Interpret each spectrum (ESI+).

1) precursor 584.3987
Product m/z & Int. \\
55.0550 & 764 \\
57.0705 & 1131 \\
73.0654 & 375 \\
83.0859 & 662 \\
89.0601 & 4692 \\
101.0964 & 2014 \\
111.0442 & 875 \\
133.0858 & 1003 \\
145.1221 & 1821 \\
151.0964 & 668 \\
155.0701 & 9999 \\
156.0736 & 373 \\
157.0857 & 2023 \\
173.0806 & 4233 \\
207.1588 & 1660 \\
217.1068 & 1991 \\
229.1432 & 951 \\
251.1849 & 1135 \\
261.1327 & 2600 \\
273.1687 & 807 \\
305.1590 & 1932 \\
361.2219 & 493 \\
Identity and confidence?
Likely formula C28H54O11 ([M+NH4]+, ion C28H58NO11+). Confidence 0.99. Eluted at 23.9 min.
Assigned peaks: m/z 251.1849 C12H27O5+; m/z 229.1432 C12H21O4+; m/z 217.1068 C10H17O5+; m/z 207.1588 C10H23O4+; m/z 173.0806 C8H13O4+; m/z 157.0857 C8H13O3+; m/z 155.0701 C8H11O3+; m/z 151.0964 C6H15O4+; m/z 145.1221 C8H17O2+; m/z 133.0858 C6H13O3+; m/z 111.0442 C6H7O2+; m/z 101.0964 C6H13O+; m/z 89.0601 C4H9O2+; m/z 83.0859 C6H11+; m/z 57.0705 C4H9+; m/z 55.0550 C4H7+
Chance of each structure for C28H54O11 [M+NH4]+: CCCCOCCOCCOCCOCCOC(=O)CCCCC(=O)OCCOCCOCCOCCCC (in silico) 17%; not listed 83%

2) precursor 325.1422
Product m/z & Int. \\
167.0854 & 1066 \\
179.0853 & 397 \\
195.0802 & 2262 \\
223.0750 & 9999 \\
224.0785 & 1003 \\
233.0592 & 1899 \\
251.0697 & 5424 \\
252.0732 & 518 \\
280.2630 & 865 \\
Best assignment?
Likely formula C20H20O4 ([M+H]+, ion C20H21O4+). Confidence 0.95. Eluted at 25.1 min.
Assigned peaks: m/z 223.0750 C15H11O2+; m/z 195.0802 C14H11O+; m/z 167.0854 C13H11+
Chance of each structure for C20H20O4 [M+H]+: diethyl (E)-2,3-diphenylbut-2-enedioate, CCOC(=O)C(=C(C(=O)OCC)c1ccccc1)c1ccccc1 18%; not listed 82%

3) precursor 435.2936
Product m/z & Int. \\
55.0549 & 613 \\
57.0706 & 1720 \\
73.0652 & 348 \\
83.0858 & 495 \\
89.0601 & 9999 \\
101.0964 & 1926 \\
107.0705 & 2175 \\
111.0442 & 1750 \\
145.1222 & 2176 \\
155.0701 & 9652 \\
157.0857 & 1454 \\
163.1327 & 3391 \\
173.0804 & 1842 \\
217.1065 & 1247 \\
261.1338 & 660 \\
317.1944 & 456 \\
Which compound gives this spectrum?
Putatively Bis[2-(2-butoxyethoxy)ethyl] hexandioate (C22H42O8, [M+H]+): CCCCOCCOCCOC(=O)CCCCC(=O)OCCOCCOCCCC. Eluted at 25.7 min.
Assigned peaks: m/z 261.1338 C12H21O6+; m/z 173.0804 C8H13O4+; m/z 163.1327 C8H19O3+ (piece *OCCOCCOCCCC); m/z 157.0857 C8H13O3+; m/z 155.0701 C8H11O3+; m/z 145.1222 C8H17O2+ (piece *CCOCCOCCCC); m/z 111.0442 C6H7O2+; m/z 107.0705 C4H11O3+; m/z 101.0964 C6H13O+ (piece *CCOCCCC); m/z 89.0601 C4H9O2+; m/z 83.0858 C6H11+; m/z 73.0652 C4H9O+ (piece *OCCCC); m/z 57.0706 C4H9+ (piece *CCCC); m/z 55.0549 C4H7+

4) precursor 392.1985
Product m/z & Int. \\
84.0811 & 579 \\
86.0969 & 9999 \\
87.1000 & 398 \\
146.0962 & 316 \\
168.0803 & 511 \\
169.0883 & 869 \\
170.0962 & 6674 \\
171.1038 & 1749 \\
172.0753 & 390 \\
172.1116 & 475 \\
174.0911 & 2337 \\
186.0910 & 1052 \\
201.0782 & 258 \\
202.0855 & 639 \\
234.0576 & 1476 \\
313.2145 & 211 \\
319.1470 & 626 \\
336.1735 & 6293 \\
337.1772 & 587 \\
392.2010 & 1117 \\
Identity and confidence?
Likely formula C20H29N3O3S ([M+H]+, ion C20H30N3O3S+). Likely class: Naphthalenes. Confidence 1.00. Eluted at 14.1 min.
Assigned peaks: m/z 392.2010 precursor; m/z 186.0910 C12H12NO+; m/z 174.0911 C11H12NO+; m/z 172.1116 C12H14N+; m/z 171.1038 C12H13N+•; m/z 170.0962 C12H12N+; m/z 86.0969 C5H12N+; m/z 84.0811 C5H10N+
Chance of each structure for C20H29N3O3S [M+H]+: CCC(=O)NCCCCCNS(=O)(=O)c1cccc2c(N(C)C)cccc12 (in silico) 21%; not listed 79%

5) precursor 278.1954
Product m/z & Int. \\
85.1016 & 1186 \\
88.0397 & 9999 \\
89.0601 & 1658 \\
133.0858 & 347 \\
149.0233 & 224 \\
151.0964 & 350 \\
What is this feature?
The ion is C13H28NO5+. Likely class: Carboxylic acids and derivatives. Confidence 0.97. Eluted at 15.0 min.
Assigned peaks: m/z 89.0601 C4H9O2+; m/z 88.0397 C3H6NO2+; m/z 85.1016 C6H13+

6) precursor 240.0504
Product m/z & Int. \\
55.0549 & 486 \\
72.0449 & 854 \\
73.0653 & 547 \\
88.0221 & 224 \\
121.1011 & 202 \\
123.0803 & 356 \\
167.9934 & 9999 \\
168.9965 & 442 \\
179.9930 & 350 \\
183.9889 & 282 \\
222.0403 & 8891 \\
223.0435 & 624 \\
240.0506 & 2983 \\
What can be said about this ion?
Likely formula C11H13NOS2 ([M+H]+, ion C11H14NOS2+). Confidence 0.99. Eluted at 17.2 min.
Assigned peaks: m/z 240.0506 precursor; m/z 222.0403 C11H12NS2+ (H2O lost); m/z 167.9934 C7H6NS2+ (C4H8O lost); m/z 73.0653 C4H9O+; m/z 72.0449 C3H6NO+; m/z 55.0549 C4H7+
Chance of each structure for C11H13NOS2 [M+H]+: 3-(1,3-benzothiazol-2-ylsulfanyl)butan-2-ol, CC(O)C(C)Sc1nc2ccccc2s1 23%; 1-(1,3-benzothiazol-2-ylsulfanyl)butan-2-ol, CCC(O)CSc1nc2ccccc2s1 16%; 4-(1,3-benzothiazol-2-ylsulfanyl)butan-2-ol, CC(O)CCSc1nc2ccccc2s1 5%; not listed 56%

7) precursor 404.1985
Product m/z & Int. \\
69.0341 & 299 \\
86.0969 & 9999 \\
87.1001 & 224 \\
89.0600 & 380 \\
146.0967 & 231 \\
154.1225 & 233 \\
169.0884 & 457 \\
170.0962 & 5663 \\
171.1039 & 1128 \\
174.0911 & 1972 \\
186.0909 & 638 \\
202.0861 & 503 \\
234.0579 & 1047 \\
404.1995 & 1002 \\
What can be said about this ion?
Likely formula C21H29N3O3S ([M+H]+, ion C21H30N3O3S+). Confidence 0.94. Eluted at 16.0 min.
Assigned peaks: m/z 404.1995 precursor; m/z 234.0579 C12H12NO2S+; m/z 202.0861 C12H12NO2+; m/z 186.0909 C12H12NO+; m/z 174.0911 C11H12NO+; m/z 171.1039 C12H13N+•; m/z 170.0962 C12H12N+; m/z 86.0969 C5H12N+
Chance of each structure for C21H29N3O3S [M+H]+: CN(C)c1cccc2c(S(=O)(=O)NCCCCCNC(=O)C3CC3)cccc12 (in silico) 15%; not listed 85%

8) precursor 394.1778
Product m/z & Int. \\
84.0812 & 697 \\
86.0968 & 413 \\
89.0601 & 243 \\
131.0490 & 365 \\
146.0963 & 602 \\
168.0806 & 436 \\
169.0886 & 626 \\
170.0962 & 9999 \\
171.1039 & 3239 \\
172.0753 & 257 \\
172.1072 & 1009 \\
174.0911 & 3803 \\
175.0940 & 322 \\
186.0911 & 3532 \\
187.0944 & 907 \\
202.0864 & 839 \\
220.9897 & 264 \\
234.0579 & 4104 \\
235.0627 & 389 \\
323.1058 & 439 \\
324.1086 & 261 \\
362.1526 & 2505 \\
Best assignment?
Likely formula C19H27N3O4S ([M+H]+, ion C19H28N3O4S+). Confidence 0.92. Eluted at 16.6 min.
Assigned peaks: m/z 323.1058 C15H19N2O4S+ (C4H9N lost); m/z 234.0579 C12H12NO2S+; m/z 202.0864 C12H12NO2+; m/z 186.0911 C12H12NO+; m/z 174.0911 C11H12NO+; m/z 171.1039 C12H13N+•; m/z 170.0962 C12H12N+; m/z 146.0963 C10H12N+; m/z 86.0968 C5H12N+; m/z 84.0812 C5H10N+
Chance of each structure for C19H27N3O4S [M+H]+: COC(=O)NCCCCCNS(=O)(=O)c1cccc2c(N(C)C)cccc12 (in silico) 13%; not listed 87%

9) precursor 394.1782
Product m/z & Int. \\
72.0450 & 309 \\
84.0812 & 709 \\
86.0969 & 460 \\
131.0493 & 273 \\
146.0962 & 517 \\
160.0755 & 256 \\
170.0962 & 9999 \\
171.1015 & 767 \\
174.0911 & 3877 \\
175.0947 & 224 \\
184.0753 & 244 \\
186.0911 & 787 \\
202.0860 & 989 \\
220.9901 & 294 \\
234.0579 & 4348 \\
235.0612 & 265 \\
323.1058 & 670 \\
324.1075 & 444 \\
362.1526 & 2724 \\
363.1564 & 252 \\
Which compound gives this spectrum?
Likely formula C19H27N3O4S ([M+H]+, ion C19H28N3O4S+). Likely class: Naphthalenes. Confidence 0.91. Eluted at 15.9 min.
Assigned peaks: m/z 323.1058 C15H19N2O4S+ (C4H9N lost); m/z 234.0579 C12H12NO2S+; m/z 202.0860 C12H12NO2+; m/z 186.0911 C12H12NO+; m/z 174.0911 C11H12NO+; m/z 170.0962 C12H12N+; m/z 146.0962 C10H12N+; m/z 86.0969 C5H12N+; m/z 84.0812 C5H10N+
Chance of each structure for C19H27N3O4S [M+H]+: COC(=O)NCCCCCNS(=O)(=O)c1cccc2c(N(C)C)cccc12 (in silico) 13%; not listed 87%

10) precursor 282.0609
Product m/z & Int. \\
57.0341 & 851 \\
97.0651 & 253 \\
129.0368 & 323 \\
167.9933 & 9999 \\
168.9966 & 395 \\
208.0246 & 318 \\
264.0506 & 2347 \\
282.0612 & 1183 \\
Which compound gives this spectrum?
Likely formula C13H15NO2S2 ([M+H]+, ion C13H16NO2S2+). Confidence 0.94. Eluted at 19.6 min.
Assigned peaks: m/z 282.0612 precursor; m/z 167.9933 C7H6NS2+; m/z 57.0341 C3H5O+

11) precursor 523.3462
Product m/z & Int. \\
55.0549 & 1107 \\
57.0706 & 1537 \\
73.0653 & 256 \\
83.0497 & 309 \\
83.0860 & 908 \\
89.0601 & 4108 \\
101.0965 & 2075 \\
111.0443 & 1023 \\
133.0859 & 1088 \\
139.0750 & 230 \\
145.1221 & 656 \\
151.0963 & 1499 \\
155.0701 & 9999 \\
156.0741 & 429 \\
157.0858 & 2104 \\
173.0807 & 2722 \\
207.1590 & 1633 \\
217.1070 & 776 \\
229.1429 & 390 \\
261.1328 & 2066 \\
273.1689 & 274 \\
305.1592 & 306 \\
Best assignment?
Likely formula C26H50O10 ([M+H]+, ion C26H51O10+). Confidence 0.99. Eluted at 24.2 min.
Assigned peaks: m/z 217.1070 C10H17O5+; m/z 207.1590 C10H23O4+; m/z 173.0807 C8H13O4+; m/z 157.0858 C8H13O3+; m/z 155.0701 C8H11O3+; m/z 151.0963 C6H15O4+; m/z 145.1221 C8H17O2+; m/z 133.0859 C6H13O3+; m/z 111.0443 C6H7O2+; m/z 101.0965 C6H13O+; m/z 89.0601 C4H9O2+; m/z 83.0860 C6H11+; m/z 57.0706 C4H9+; m/z 55.0549 C4H7+
Chance of each structure for C26H50O10 [M+H]+: bis[2-[2-(2-butoxyethoxy)ethoxy]ethyl] hexanedioate, CCCCOCCOCCOCCOC(=O)CCCCC(=O)OCCOCCOCCOCCCC 56%; not listed 44%

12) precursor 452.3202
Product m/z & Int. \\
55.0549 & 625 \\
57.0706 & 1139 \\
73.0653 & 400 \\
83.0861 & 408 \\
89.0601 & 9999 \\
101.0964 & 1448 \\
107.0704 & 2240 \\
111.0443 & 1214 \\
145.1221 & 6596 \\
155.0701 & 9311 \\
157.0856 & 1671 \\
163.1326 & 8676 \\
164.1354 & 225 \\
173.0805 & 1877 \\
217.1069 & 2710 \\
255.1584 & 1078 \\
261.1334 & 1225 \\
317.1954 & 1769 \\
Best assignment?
Bis[2-(2-butoxyethoxy)ethyl] hexandioate, CCCCOCCOCCOC(=O)CCCCC(=O)OCCOCCOCCCC or a close isomer (C22H42O8, [M+NH4]+). Confidence 0.95. Eluted at 25.7 min.
Assigned peaks: m/z 217.1069 C10H17O5+; m/z 173.0805 C8H13O4+; m/z 163.1326 C8H19O3+; m/z 157.0856 C8H13O3+; m/z 155.0701 C8H11O3+; m/z 145.1221 C8H17O2+; m/z 111.0443 C6H7O2+; m/z 107.0704 C4H11O3+; m/z 101.0964 C6H13O+; m/z 89.0601 C4H9O2+; m/z 83.0861 C6H11+; m/z 73.0653 C4H9O+; m/z 57.0706 C4H9+; m/z 55.0549 C4H7+
Chance of each structure for C22H42O8 [M+NH4]+: Bis[2-(2-butoxyethoxy)ethyl] hexandioate, CCCCOCCOCCOC(=O)CCCCC(=O)OCCOCCOCCCC 36%; bis[2-(2-butoxyethoxy)ethyl] 2-propylpropanedioate, CCCCOCCOCCOC(=O)C(CCC)C(=O)OCCOCCOCCCC 3%; not listed 61%

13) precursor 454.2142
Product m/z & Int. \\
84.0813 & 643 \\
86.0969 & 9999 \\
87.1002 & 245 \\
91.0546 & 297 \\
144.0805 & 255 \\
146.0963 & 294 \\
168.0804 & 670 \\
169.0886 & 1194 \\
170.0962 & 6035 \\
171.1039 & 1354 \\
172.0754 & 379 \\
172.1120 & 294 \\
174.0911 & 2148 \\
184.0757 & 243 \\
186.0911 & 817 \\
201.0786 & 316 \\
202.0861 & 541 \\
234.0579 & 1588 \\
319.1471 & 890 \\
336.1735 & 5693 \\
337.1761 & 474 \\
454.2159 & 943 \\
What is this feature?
Likely formula C25H31N3O3S ([M+H]+, ion C25H32N3O3S+). Confidence 0.99. Eluted at 18.7 min.
Assigned peaks: m/z 454.2159 precursor; m/z 336.1735 C22H24O3+•; m/z 234.0579 C12H12NO2S+; m/z 202.0861 C12H12NO2+; m/z 186.0911 C12H12NO+; m/z 174.0911 C11H12NO+; m/z 171.1039 C12H13N+•; m/z 170.0962 C12H12N+; m/z 169.0886 C12H11N+•; m/z 86.0969 C5H12N+; m/z 84.0813 C5H10N+
Chance of each structure for C25H31N3O3S [M+H]+: CN(C)c1cccc2c(S(=O)(=O)NCCCCCNC(=O)Cc3ccccc3)cccc12 (in silico) 22%; not listed 78%

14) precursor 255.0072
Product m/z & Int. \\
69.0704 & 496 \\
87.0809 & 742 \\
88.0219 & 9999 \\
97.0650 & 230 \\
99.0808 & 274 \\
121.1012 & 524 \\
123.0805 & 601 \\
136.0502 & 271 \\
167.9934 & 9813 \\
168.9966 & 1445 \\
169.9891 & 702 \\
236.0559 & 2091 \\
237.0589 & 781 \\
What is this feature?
Likely formula C10H10N2S3 ([M+H]+, ion C10H11N2S3+). Confidence 0.91. Eluted at 19.1 min.
Assigned peaks: m/z 167.9934 C7H6NS2+ (C3H5NS lost); m/z 88.0219 C3H6NS+
Chance of each structure for C10H10N2S3 [M+H]+: 1,3-benzothiazol-2-yl N,N-dimethylcarbamodithioate, CN(C)C(=S)Sc1nc2ccccc2s1 26%; c1ccc2sc(SC3NCCS3)nc2c1 (in silico) 3%; not listed 71%

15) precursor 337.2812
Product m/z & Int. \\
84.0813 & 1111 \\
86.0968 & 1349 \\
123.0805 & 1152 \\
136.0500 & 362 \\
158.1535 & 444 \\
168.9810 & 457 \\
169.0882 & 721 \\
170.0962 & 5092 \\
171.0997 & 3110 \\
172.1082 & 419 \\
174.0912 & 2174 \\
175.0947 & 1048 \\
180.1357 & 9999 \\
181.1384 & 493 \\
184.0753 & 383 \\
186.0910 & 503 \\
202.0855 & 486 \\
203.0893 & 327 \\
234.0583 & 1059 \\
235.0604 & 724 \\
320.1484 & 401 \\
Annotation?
The ion is C18H38N2NaO2+. Confidence 0.97. Eluted at 15.3 min.
Assigned peaks: m/z 180.1357 C9H19NNaO+; m/z 158.1535 C9H20NO+; m/z 123.0805 C8H11O+; m/z 86.0968 C5H12N+; m/z 84.0813 C5H10N+

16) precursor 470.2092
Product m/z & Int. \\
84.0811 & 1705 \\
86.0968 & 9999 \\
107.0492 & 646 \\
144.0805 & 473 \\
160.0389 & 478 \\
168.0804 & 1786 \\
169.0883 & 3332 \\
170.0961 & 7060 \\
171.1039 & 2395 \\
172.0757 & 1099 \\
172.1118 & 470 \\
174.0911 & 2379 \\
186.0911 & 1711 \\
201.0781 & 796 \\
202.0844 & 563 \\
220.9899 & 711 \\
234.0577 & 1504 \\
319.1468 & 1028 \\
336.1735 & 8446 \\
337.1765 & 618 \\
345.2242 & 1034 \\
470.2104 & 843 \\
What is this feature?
Likely formula C25H31N3O4S ([M+H]+, ion C25H32N3O4S+). Confidence 0.97. Eluted at 14.3 min.
Assigned peaks: m/z 470.2104 precursor; m/z 336.1735 C22H24O3+•; m/z 186.0911 C12H12NO+; m/z 174.0911 C11H12NO+; m/z 172.1118 C12H14N+; m/z 172.0757 C11H10NO+; m/z 171.1039 C12H13N+•; m/z 170.0961 C12H12N+; m/z 169.0883 C12H11N+•; m/z 160.0389 C9H6NO2+; m/z 144.0805 C10H10N+; m/z 107.0492 C7H7O+; m/z 86.0968 C5H12N+; m/z 84.0811 C5H10N+
Chance of each structure for C25H31N3O4S [M+H]+: CN(C)c1cccc2c(S(=O)(=O)NCCCCCNC(=O)Cc3ccc(O)cc3)cccc12 (in silico) 20%; not listed 80%

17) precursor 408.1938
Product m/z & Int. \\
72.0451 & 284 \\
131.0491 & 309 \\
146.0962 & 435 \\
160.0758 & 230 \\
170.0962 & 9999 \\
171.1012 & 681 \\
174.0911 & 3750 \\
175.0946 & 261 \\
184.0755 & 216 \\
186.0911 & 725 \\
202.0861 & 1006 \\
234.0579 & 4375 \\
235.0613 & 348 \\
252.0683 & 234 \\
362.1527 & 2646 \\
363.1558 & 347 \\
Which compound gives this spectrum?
Likely formula C20H29N3O4S ([M+H]+, ion C20H30N3O4S+). Likely class: Naphthalenes. Confidence 0.94. Eluted at 18.0 min.
Assigned peaks: m/z 234.0579 C12H12NO2S+; m/z 202.0861 C12H12NO2+; m/z 186.0911 C12H12NO+; m/z 174.0911 C11H12NO+; m/z 170.0962 C12H12N+; m/z 146.0962 C10H12N+
Chance of each structure for C20H29N3O4S [M+H]+: CCOC(=O)NCCCCCNS(=O)(=O)c1cccc2c(N(C)C)cccc12 (in silico) 16%; not listed 84%

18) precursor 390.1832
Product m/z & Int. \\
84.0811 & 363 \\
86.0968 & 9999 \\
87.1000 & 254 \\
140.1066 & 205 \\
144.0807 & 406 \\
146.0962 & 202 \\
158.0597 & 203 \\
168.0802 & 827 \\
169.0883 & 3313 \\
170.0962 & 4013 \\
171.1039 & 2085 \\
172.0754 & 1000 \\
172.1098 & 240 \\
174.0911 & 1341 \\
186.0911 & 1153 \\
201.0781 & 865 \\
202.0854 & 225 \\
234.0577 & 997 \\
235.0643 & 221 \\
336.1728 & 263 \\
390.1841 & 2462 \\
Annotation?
Likely formula C20H27N3O3S ([M+H]+, ion C20H28N3O3S+). Confidence 0.98. Eluted at 14.1 min.
Assigned peaks: m/z 390.1841 precursor; m/z 186.0911 C12H12NO+; m/z 174.0911 C11H12NO+; m/z 172.0754 C11H10NO+; m/z 171.1039 C12H13N+•; m/z 170.0962 C12H12N+; m/z 169.0883 C12H11N+•; m/z 144.0807 C10H10N+; m/z 86.0968 C5H12N+
Chance of each structure for C20H27N3O3S [M+H]+: C=CC(=O)NCCCCCNS(=O)(=O)c1cccc2c(N(C)C)cccc12 (in silico) 21%; not listed 79%

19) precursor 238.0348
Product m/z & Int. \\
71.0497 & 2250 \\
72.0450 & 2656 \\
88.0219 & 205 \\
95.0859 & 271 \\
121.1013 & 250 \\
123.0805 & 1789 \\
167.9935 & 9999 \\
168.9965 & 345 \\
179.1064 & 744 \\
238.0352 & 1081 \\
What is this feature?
Likely formula C11H11NOS2 ([M+H]+, ion C11H12NOS2+). Confidence 0.81. Eluted at 16.9 min.
Assigned peaks: m/z 238.0352 precursor; m/z 167.9935 C7H6NS2+ (C4H6O lost); m/z 72.0450 C3H6NO+; m/z 71.0497 C4H7O+

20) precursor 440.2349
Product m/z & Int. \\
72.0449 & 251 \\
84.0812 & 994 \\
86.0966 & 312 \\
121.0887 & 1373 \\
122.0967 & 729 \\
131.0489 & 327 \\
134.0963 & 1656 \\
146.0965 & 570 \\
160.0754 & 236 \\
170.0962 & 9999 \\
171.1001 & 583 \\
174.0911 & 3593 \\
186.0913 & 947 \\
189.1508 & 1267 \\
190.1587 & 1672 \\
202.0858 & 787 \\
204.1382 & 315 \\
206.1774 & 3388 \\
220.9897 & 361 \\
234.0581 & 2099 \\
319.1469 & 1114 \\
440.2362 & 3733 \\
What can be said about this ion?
Likely formula C25H33N3O2S ([M+H]+, ion C25H34N3O2S+). Confidence 0.95. Eluted at 20.4 min.
Assigned peaks: m/z 440.2362 precursor; m/z 234.0581 C12H12NO2S+; m/z 206.1774 C13H22N2+•; m/z 202.0858 C12H12NO2+; m/z 190.1587 C13H20N+; m/z 189.1508 C13H19N+•; m/z 186.0913 C12H12NO+; m/z 174.0911 C11H12NO+; m/z 170.0962 C12H12N+; m/z 146.0965 C10H12N+; m/z 134.0963 C9H12N+; m/z 122.0967 C8H12N+; m/z 121.0887 C8H11N+•; m/z 84.0812 C5H10N+

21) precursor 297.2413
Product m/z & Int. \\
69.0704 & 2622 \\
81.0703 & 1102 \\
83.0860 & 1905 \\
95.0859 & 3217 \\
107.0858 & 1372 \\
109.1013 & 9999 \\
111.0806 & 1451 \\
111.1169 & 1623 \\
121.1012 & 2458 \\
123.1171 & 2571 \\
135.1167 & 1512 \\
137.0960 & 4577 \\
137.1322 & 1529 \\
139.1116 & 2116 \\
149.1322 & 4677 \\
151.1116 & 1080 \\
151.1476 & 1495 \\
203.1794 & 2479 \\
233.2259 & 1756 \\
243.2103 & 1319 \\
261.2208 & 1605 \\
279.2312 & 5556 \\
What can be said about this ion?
The ion is C18H33O3+. Confidence 1.00. Eluted at 25.0 min.
Assigned peaks: m/z 243.2103 C18H27+ (3 H2O lost); m/z 233.2259 C17H29+ (CH2O2 + H2O lost); m/z 203.1794 C15H23+ (C3H10O3 lost); m/z 151.1476 C11H19+; m/z 151.1116 C10H15O+; m/z 149.1322 C11H17+; m/z 139.1116 C9H15O+; m/z 137.1322 C10H17+; m/z 137.0960 C9H13O+; m/z 135.1167 C10H15+; m/z 123.1171 C9H15+; m/z 121.1012 C9H13+; m/z 111.1169 C8H15+; m/z 111.0806 C7H11O+; m/z 109.1013 C8H13+; m/z 107.0858 C8H11+; m/z 95.0859 C7H11+; m/z 83.0860 C6H11+; m/z 81.0703 C6H9+; m/z 69.0704 C5H9+

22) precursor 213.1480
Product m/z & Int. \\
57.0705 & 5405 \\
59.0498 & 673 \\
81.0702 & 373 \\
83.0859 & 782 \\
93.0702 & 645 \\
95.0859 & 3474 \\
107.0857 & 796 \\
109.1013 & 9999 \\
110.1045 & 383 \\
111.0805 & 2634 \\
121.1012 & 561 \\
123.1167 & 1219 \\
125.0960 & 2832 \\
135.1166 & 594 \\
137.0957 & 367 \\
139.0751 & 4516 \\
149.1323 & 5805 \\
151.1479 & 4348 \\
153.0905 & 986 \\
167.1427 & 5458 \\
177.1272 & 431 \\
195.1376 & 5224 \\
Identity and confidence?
Likely formula C12H20O3 ([M+H]+, ion C12H21O3+). Confidence 0.94. Eluted at 19.6 min.
Assigned peaks: m/z 195.1376 C12H19O2+ (H2O lost); m/z 177.1272 C12H17O+ (2 H2O lost); m/z 167.1427 C11H19O+ (CH2O2 lost); m/z 153.0905 C9H13O2+ (C3H8O lost); m/z 151.1479 C11H19+ (CH2O3 lost); m/z 149.1323 C11H17+ (CH2O2 + H2O lost); m/z 139.0751 C8H11O2+ (C4H10O lost); m/z 135.1166 C10H15+ (C2H6O3 lost); m/z 125.0960 C8H13O+ (C4H8O2 lost); m/z 123.1167 C9H15+ (C3H6O3 lost); m/z 121.1012 C9H13+ (C3H8O3 lost); m/z 111.0805 C7H11O+; m/z 109.1013 C8H13+; m/z 107.0857 C8H11+; m/z 95.0859 C7H11+; m/z 93.0702 C7H9+; m/z 83.0859 C6H11+; m/z 59.0498 C3H7O+; m/z 57.0705 C4H9+

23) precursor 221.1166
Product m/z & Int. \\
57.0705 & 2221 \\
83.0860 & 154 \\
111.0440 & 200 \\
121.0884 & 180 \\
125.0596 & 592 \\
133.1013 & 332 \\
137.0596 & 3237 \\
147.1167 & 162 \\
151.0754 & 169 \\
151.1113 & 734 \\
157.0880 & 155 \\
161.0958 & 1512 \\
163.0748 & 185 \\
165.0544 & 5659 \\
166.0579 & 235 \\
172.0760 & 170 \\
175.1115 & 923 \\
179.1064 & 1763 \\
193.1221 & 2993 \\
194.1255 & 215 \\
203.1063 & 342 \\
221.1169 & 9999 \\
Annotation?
The ion is C13H17O3+. Confidence 1.00. Eluted at 24.8 min.
Assigned peaks: m/z 221.1169 precursor; m/z 203.1063 C13H15O2+ (H2O lost); m/z 193.1221 C12H17O2+ (CO lost); m/z 179.1064 C11H15O2+ (C2H2O lost); m/z 175.1115 C12H15O+ (CH2O2 lost); m/z 165.0544 C9H9O3+ (C4H8 lost); m/z 161.0958 C11H13O+ (C2H4O2 lost); m/z 151.1113 C10H15O+ (C3H2O2 lost); m/z 137.0596 C8H9O2+ (C5H8O lost); m/z 133.1013 C10H13+ (C3H4O3 lost); m/z 125.0596 C7H9O2+ (C6H8O lost); m/z 57.0705 C4H9+

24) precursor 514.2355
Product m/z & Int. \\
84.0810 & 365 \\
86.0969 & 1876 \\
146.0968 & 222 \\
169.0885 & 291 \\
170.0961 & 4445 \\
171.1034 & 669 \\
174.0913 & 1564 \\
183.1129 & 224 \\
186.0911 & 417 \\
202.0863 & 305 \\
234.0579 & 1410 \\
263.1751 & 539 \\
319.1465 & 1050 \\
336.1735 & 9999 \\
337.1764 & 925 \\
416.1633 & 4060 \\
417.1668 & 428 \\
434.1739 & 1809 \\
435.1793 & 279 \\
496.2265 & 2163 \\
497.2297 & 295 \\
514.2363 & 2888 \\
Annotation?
Likely formula C27H35N3O5S ([M+H]+, ion C27H36N3O5S+). Confidence 0.94. Eluted at 16.1 min.
Assigned peaks: m/z 514.2363 precursor; m/z 496.2265 C27H34N3O4S+ (H2O lost); m/z 336.1735 C22H24O3+•; m/z 263.1751 C15H23N2O2+; m/z 234.0579 C12H12NO2S+; m/z 186.0911 C12H12NO+; m/z 174.0913 C11H12NO+; m/z 170.0961 C12H12N+; m/z 86.0969 C5H12N+

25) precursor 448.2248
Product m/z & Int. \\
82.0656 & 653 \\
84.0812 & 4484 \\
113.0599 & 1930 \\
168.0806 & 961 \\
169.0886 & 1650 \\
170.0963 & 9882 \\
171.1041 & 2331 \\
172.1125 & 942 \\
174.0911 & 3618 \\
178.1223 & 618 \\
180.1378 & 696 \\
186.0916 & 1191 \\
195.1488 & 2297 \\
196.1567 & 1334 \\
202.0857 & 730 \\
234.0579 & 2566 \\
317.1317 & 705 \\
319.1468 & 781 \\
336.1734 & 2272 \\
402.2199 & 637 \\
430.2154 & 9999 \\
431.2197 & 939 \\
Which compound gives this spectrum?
Likely formula C23H33N3O4S ([M+H]+, ion C23H34N3O4S+). Confidence 0.99. Eluted at 14.0 min.
Assigned peaks: m/z 430.2154 C23H32N3O3S+ (H2O lost); m/z 336.1734 C22H24O3+•; m/z 317.1317 C17H21N2O2S+; m/z 234.0579 C12H12NO2S+; m/z 195.1488 C11H19N2O+; m/z 186.0916 C12H12NO+; m/z 180.1378 C11H18NO+; m/z 178.1223 C11H16NO+; m/z 174.0911 C11H12NO+; m/z 172.1125 C12H14N+; m/z 171.1041 C12H13N+•; m/z 170.0963 C12H12N+; m/z 169.0886 C12H11N+•; m/z 113.0599 C6H9O2+; m/z 84.0812 C5H10N+; m/z 82.0656 C5H8N+
Chance of each structure for C23H33N3O4S [M+H]+: CC(=O)CCCC(=O)NCCCCCNS(=O)(=O)c1cccc2c(N(C)C)cccc12 (in silico) 21%; not listed 79%

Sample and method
Source given for the study: environmental samples
Method: carboxylic derivatization
Title: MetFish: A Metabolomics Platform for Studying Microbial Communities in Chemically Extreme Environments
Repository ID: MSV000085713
